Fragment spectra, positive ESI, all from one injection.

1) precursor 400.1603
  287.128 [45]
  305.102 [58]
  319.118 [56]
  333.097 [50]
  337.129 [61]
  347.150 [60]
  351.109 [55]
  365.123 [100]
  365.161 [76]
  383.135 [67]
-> Ion C18H26NO9+, likely [M+NH4]+ of C18H22O9; structure open. Estimated probability 0.99. tR 287 s.

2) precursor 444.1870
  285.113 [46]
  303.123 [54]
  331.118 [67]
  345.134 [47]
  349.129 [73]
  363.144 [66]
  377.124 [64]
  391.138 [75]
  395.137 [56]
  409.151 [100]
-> Ion C20H30NO10+, likely [M+NH4]+ of C20H26O10; structure open. Estimated probability 0.95. tR 284 s.

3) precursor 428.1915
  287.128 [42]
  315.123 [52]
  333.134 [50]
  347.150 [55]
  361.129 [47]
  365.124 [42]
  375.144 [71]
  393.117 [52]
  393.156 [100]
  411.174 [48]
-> Ion C20H30NO9+, likely [M+NH4]+ of C20H26O9; structure open. Estimated probability 0.98. tR 285 s.

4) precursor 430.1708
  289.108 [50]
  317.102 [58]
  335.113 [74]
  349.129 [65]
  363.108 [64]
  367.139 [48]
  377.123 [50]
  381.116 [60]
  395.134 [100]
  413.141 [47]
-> Ion C19H28NO10+, likely [M+NH4]+ of C19H24O10; structure open. Estimated probability 0.98. tR 285 s.

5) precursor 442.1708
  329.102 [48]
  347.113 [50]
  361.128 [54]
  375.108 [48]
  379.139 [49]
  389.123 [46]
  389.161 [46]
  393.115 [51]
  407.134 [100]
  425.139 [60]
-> Ion C20H28NO10+, likely [M+NH4]+ of C20H24O10; structure open. Estimated probability 0.95. tR 284 s.

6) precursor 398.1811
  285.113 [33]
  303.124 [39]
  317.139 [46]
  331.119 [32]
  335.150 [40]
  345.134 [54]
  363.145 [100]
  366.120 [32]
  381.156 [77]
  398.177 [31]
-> Composition C19H28NO8+; not identified further. Estimated probability 1.00. tR 287 s.

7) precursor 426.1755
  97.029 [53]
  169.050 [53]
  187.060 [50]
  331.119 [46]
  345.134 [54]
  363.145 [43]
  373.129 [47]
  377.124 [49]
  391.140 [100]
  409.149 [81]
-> Composition C20H28NO9+; not identified further. Estimated probability 1.00. tR 286 s.

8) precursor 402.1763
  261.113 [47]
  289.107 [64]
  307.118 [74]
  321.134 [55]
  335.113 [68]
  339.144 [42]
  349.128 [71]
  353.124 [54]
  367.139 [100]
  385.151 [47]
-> Ion C18H28NO9+, likely [M+NH4]+ of C18H24O9; structure open. Estimated probability 1.00. tR 286 s.

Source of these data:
Source given for the study: environmental samples
Mass spectrometer: Q Exactive
Preparation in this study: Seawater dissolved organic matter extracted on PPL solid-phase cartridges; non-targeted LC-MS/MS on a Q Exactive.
Extract: PPL solid-phase extraction
Material: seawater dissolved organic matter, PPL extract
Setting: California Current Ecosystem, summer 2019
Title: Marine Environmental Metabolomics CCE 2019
